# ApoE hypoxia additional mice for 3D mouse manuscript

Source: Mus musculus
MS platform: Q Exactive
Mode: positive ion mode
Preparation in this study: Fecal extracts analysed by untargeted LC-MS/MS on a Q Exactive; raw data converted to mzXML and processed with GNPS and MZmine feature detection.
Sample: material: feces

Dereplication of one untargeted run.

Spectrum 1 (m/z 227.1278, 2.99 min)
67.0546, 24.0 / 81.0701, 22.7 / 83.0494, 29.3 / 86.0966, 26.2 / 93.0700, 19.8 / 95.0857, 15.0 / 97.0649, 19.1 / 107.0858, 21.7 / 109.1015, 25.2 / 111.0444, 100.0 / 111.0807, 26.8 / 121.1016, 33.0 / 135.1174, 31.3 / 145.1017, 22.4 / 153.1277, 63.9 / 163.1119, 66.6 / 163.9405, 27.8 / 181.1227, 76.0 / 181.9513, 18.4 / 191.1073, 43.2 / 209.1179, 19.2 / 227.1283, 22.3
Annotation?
Precursor ion composition C12H19O4+; no structure assigned.
Peak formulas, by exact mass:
227.1283 = precursor
209.1179 = C12H17O3+ (loss of H2O)
191.1073 = C12H15O2+ (loss of 2 H2O)
181.1227 = C11H17O2+ (loss of CH2O2)
163.1119 = C11H15O+ (loss of CH2O2 + H2O)
153.1277 = C10H17O+ (loss of C2H2O3)
145.1017 = C11H13+ (loss of CH6O4)
135.1174 = C10H15+ (loss of C2H4O4)
121.1016 = C9H13+ (loss of C3H6O4)
111.0807 = C7H11O+ (loss of C5H8O3)
111.0444 = C6H7O2+ (loss of C6H12O2)
109.1015 = C8H13+ (loss of C4H6O4)
107.0858 = C8H11+ (loss of C4H8O4)
97.0649 = C6H9O+ (loss of C6H10O3)
95.0857 = C7H11+ (loss of C5H8O4)
93.0700 = C7H9+ (loss of C5H10O4)
83.0494 = C5H7O+ (loss of C7H12O3)
81.0701 = C6H9+ (loss of C6H10O4)
67.0546 = C5H7+ (loss of C7H12O4)

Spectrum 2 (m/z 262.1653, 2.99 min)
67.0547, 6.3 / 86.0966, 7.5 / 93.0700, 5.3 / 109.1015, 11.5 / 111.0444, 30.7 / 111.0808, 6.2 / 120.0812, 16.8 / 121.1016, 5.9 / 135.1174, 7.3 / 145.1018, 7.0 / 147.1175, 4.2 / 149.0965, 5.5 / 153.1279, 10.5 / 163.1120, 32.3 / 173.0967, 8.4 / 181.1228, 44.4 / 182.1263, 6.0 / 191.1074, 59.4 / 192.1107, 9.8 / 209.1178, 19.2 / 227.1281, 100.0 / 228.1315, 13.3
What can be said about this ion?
Composition C12H24NO5+; not identified further. Estimated probability 1.00.
Peak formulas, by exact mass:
227.1281 = C12H19O4+ (loss of H2O + NH3)
209.1178 = C12H17O3+ (loss of 2 H2O + NH3)
191.1074 = C12H15O2+ (loss of H9NO3)
181.1228 = C11H17O2+ (loss of CH7NO3)
173.0967 = C12H13O+ (loss of H11NO4)
163.1120 = C11H15O+ (loss of CH9NO4)
153.1279 = C10H17O+ (loss of C2H7NO4)
149.0965 = C10H13O+ (loss of C2H11NO4)
147.1175 = C11H15+ (loss of CH9NO5)
145.1018 = C11H13+ (loss of CH11NO5)
135.1174 = C10H15+ (loss of C2H9NO5)
121.1016 = C9H13+ (loss of C3H11NO5)
111.0808 = C7H11O+ (loss of C5H13NO4)
111.0444 = C6H7O2+ (loss of C6H17NO3)
109.1015 = C8H13+ (loss of C4H11NO5)
93.0700 = C7H9+ (loss of C5H15NO5)
67.0547 = C5H7+ (loss of C7H17NO5)

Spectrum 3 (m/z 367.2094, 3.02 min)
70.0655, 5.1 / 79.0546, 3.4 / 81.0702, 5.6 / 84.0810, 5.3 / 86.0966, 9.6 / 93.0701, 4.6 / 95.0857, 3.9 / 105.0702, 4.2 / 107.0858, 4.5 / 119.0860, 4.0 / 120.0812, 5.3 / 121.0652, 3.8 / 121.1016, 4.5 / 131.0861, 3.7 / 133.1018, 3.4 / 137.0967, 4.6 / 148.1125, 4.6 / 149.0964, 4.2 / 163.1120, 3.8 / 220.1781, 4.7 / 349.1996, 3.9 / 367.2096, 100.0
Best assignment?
Best formula C16H26N6O4 as [M+H]+; not identified further.
Peak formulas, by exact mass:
367.2096 = precursor
349.1996 = C16H25N6O3+ (loss of H2O)
220.1781 = C8H22N5O2+ (loss of C8H5NO2)
163.1120 = C11H15O+
149.0964 = C10H13O+
148.1125 = C10H14N+
137.0967 = C9H13O+
133.1018 = C10H13+
131.0861 = C10H11+
121.1016 = C9H13+
121.0652 = C8H9O+
120.0812 = C8H10N+
119.0860 = C9H11+
107.0858 = C8H11+
105.0702 = C8H9+
95.0857 = C7H11+
93.0701 = C7H9+
86.0966 = C5H12N+
84.0810 = C5H10N+
81.0702 = C6H9+
79.0546 = C6H7+
70.0655 = C4H8N+

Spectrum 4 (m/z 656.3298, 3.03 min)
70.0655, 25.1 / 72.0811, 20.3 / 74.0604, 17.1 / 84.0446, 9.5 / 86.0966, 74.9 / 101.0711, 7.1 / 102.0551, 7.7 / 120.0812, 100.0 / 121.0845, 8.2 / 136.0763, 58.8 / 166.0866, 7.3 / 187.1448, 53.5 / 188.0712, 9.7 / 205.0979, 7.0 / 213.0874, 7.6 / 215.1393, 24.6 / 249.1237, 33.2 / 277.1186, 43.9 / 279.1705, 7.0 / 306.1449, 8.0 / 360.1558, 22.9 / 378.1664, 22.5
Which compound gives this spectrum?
Ion C33H46N5O9+, likely [M+H]+ of C33H45N5O9; structure open. Class: Carboxylic acids and derivatives. Estimated probability 0.98.
Chance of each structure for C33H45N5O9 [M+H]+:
CCC(C)C(NC(=O)C(NC(=O)C(CCC(=O)O)NC(=O)C(N)Cc1ccccc1)C(C)O)C(=O)NC(Cc1ccccc1)C(=O)O (in silico) 0.07
CC(C)CC(NC(=O)C(NC(=O)C(CCC(=O)O)NC(=O)C(N)Cc1ccccc1)C(C)O)C(=O)NC(Cc1ccccc1)C(=O)O (in silico) 0.06
not listed 0.87
Peak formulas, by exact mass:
378.1664 = C18H24N3O6+
360.1558 = C18H22N3O5+
306.1449 = C15H20N3O4+
279.1705 = C15H23N2O3+
277.1186 = C14H17N2O4+
249.1237 = C13H17N2O3+
215.1393 = C10H19N2O3+
213.0874 = C9H13N2O4+
205.0979 = C11H13N2O2+
188.0712 = C11H10NO2+
187.1448 = C9H19N2O2+
166.0866 = C9H12NO2+
136.0763 = C8H10NO+
120.0812 = C8H10N+
102.0551 = C4H8NO2+
101.0711 = C4H9N2O+
86.0966 = C5H12N+
84.0446 = C4H6NO+
74.0604 = C3H8NO+
72.0811 = C4H10N+
70.0655 = C4H8N+

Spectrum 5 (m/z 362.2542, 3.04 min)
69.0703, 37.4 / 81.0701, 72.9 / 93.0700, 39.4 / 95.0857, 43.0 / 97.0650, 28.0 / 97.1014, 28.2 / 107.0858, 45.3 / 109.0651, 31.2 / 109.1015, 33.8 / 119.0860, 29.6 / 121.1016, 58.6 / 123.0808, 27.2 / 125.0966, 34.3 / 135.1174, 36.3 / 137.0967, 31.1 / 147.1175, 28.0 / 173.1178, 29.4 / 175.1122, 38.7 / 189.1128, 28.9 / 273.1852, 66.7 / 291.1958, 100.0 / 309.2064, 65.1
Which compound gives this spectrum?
Composition C18H36NO6+; not identified further. Estimated probability 1.00.
Peak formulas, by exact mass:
309.2064 = C18H29O4+ (loss of 2 H2O + NH3)
291.1958 = C18H27O3+ (loss of H9NO3)
273.1852 = C18H25O2+ (loss of H11NO4)
189.1128 = C9H17O4+ (loss of C9H19NO2)
175.1122 = C12H15O+ (loss of C6H21NO5)
173.1178 = C9H17O3+ (loss of C9H19NO3)
147.1175 = C11H15+
137.0967 = C9H13O+
135.1174 = C10H15+
125.0966 = C8H13O+
123.0808 = C8H11O+
121.1016 = C9H13+
119.0860 = C9H11+
109.1015 = C8H13+
109.0651 = C7H9O+
107.0858 = C8H11+
97.1014 = C7H13+
97.0650 = C6H9O+
95.0857 = C7H11+
93.0700 = C7H9+
81.0701 = C6H9+
69.0703 = C5H9+

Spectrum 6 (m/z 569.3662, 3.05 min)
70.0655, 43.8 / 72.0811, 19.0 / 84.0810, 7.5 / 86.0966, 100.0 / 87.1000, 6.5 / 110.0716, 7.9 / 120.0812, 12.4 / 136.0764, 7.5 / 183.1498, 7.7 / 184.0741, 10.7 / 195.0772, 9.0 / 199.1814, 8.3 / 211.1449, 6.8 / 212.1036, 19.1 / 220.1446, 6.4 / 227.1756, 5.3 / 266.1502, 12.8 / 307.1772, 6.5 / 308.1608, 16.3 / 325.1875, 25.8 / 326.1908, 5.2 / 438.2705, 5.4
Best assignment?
Ion C27H49N6O7+, likely [M+H]+ of C27H48N6O7; structure open. Estimated probability 0.97.
Peak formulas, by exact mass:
325.1875 = C15H25N4O4+
308.1608 = C15H22N3O4+
307.1772 = C15H23N4O3+
266.1502 = C13H20N3O3+
227.1756 = C12H23N2O2+
220.1446 = C12H18N3O+
212.1036 = C9H14N3O3+
211.1449 = C11H19N2O2+
199.1814 = C11H23N2O+
195.0772 = C9H11N2O3+
183.1498 = C10H19N2O+
136.0764 = C8H10NO+
120.0812 = C8H10N+
110.0716 = C5H8N3+
86.0966 = C5H12N+
84.0810 = C5H10N+
72.0811 = C4H10N+
70.0655 = C4H8N+

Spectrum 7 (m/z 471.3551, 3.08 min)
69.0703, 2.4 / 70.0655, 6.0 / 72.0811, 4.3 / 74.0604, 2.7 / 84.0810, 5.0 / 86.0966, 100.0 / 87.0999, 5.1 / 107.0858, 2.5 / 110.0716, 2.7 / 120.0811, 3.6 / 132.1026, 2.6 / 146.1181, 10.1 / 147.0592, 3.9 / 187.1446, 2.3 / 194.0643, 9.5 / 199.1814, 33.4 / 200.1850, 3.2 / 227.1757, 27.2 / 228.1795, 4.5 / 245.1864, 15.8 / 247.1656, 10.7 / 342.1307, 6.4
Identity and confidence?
Ion C24H47N4O5+, likely [M+H]+ of C24H46N4O5; structure open. Estimated probability 0.95.
Peak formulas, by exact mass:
247.1656 = C11H23N2O4+
245.1864 = C12H25N2O3+
227.1757 = C12H23N2O2+
199.1814 = C11H23N2O+
146.1181 = C7H16NO2+
86.0966 = C5H12N+
84.0810 = C5H10N+
72.0811 = C4H10N+
70.0655 = C4H8N+

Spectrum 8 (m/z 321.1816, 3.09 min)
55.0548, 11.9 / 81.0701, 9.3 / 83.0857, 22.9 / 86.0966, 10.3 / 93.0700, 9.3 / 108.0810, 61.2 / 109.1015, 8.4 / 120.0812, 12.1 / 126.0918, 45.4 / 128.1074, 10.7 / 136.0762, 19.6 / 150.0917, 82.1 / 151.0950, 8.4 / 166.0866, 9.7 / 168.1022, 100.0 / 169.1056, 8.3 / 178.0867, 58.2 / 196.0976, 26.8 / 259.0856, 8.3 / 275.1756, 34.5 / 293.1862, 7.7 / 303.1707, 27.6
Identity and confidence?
Ion C17H25N2O4+, likely [M+H]+ of C17H24N2O4; structure open. Estimated probability 0.90.
Peak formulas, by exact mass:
303.1707 = C17H23N2O3+ (loss of H2O)
293.1862 = C16H25N2O3+ (loss of CO)
275.1756 = C16H23N2O2+ (loss of CH2O2)
196.0976 = C10H14NO3+ (loss of C7H11NO)
178.0867 = C10H12NO2+ (loss of C7H13NO2)
168.1022 = C9H14NO2+ (loss of C8H11NO2)
166.0866 = C9H12NO2+ (loss of C8H13NO2)
150.0917 = C9H12NO+ (loss of C8H13NO3)
136.0762 = C8H10NO+ (loss of C9H15NO3)
128.1074 = C7H14NO+ (loss of C10H11NO3)
126.0918 = C7H12NO+ (loss of C10H13NO3)
120.0812 = C8H10N+
109.1015 = C8H13+
108.0810 = C7H10N+
93.0700 = C7H9+
86.0966 = C5H12N+
83.0857 = C6H11+
81.0701 = C6H9+
55.0548 = C4H7+

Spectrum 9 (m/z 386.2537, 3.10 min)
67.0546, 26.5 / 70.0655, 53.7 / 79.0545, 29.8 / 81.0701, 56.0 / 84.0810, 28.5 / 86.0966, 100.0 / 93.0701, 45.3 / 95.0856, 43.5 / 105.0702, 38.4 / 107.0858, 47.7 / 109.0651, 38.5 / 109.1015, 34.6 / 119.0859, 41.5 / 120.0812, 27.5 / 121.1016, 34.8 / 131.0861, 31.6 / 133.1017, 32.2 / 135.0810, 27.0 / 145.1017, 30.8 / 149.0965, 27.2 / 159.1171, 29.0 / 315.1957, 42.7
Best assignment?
Composition C20H36NO6+; not identified further. Estimated probability 0.95.
Peak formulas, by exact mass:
315.1957 = C20H27O3+ (loss of H9NO3)
159.1171 = C12H15+
149.0965 = C10H13O+
145.1017 = C11H13+
135.0810 = C9H11O+
133.1017 = C10H13+
131.0861 = C10H11+
121.1016 = C9H13+
119.0859 = C9H11+
109.1015 = C8H13+
109.0651 = C7H9O+
107.0858 = C8H11+
105.0702 = C8H9+
95.0856 = C7H11+
93.0701 = C7H9+
81.0701 = C6H9+
79.0545 = C6H7+
67.0546 = C5H7+

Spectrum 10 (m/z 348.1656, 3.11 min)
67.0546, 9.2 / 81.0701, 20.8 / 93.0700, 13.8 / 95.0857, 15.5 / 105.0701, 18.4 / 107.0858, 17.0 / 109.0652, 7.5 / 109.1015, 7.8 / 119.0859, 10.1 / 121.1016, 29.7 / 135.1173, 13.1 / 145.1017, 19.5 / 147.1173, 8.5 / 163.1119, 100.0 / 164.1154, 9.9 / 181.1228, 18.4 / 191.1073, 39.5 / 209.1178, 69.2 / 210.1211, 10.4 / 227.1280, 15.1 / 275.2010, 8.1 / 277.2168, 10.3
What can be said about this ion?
Ion C15H26NO8+, likely [M+NH4]+ of C15H22O8; structure open. Estimated probability 0.95.
Peak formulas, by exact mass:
227.1280 = C12H19O4+ (loss of C3H7NO4)
209.1178 = C12H17O3+ (loss of C3H9NO5)
191.1073 = C12H15O2+ (loss of C3H11NO6)
181.1228 = C11H17O2+ (loss of C4H9NO6)
163.1119 = C11H15O+ (loss of C4H11NO7)
147.1173 = C11H15+
145.1017 = C11H13+
135.1173 = C10H15+
121.1016 = C9H13+
119.0859 = C9H11+
109.1015 = C8H13+
109.0652 = C7H9O+
107.0858 = C8H11+
105.0701 = C8H9+
95.0857 = C7H11+
93.0700 = C7H9+
81.0701 = C6H9+
67.0546 = C5H7+

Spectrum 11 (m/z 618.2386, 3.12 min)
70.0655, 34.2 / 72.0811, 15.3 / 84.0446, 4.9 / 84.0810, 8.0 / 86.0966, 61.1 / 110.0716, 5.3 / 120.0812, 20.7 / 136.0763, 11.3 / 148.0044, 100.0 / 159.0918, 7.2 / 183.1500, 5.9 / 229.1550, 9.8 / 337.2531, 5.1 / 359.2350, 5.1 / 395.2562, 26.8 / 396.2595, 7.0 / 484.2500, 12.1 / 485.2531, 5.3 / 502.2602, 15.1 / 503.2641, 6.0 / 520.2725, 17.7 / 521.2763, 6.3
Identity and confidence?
Ion C26H45NNaO10S2+, likely [M+Na]+ of C26H45NO10S2; structure open. Class: Steroids and steroid derivatives. Estimated probability 0.96.
Chance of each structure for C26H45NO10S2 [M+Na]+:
CC(CCC(=O)NCCS(=O)(=O)O)C1CCC2C3C(OS(=O)(=O)O)CC4CC(O)CCC4(C)C3CC(O)C12C 0.10
3-Sulfocholyltaurine, CC(CCC(=O)NCCS(=O)(=O)O)C1CCC2C3C(O)CC4CC(OS(=O)(=O)O)CCC4(C)C3CC(O)C12C 0.09
CC(CCC(=O)NCCS(=O)(=O)O)C1CCC2C3C(OS(=O)(=O)O)C(O)C4CC(O)CCC4(C)C3CCC12C 0.06
not listed 0.75
Peak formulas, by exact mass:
520.2725 = C26H43NNaO6S+ (loss of H2O4S)
484.2500 = C25H40O7S+•
337.2531 = C24H33O+
148.0044 = C2H7NNaO3S+
136.0763 = C8H10NO+
120.0812 = C8H10N+
86.0966 = C5H12N+
84.0810 = C5H10N+
84.0446 = C4H6NO+
72.0811 = C4H10N+
70.0655 = C4H8N+

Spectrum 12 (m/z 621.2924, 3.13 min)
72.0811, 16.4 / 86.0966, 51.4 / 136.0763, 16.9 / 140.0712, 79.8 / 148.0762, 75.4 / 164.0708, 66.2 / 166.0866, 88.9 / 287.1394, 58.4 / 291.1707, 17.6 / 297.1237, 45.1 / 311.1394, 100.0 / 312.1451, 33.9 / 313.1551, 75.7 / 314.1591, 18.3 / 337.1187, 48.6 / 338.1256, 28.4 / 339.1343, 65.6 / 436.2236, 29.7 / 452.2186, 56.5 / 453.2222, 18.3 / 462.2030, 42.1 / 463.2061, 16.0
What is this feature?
Ion C33H41N4O8+, likely [M+H]+ of C33H40N4O8; structure open. Class: Tetrapyrroles and derivatives. Estimated probability 0.98.
Peak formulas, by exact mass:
462.2030 = C26H28N3O5+ (loss of C7H13NO3)
452.2186 = C25H30N3O5+ (loss of C8H11NO3)
436.2236 = C25H30N3O4+ (loss of C8H11NO4)
339.1343 = C19H19N2O4+
337.1187 = C19H17N2O4+
313.1551 = C18H21N2O3+
311.1394 = C18H19N2O3+
297.1237 = C17H17N2O3+
291.1707 = C16H23N2O3+
287.1394 = C16H19N2O3+
166.0866 = C9H12NO2+
164.0708 = C9H10NO2+
148.0762 = C9H10NO+
140.0712 = C7H10NO2+
136.0763 = C8H10NO+
86.0966 = C5H12N+
72.0811 = C4H10N+
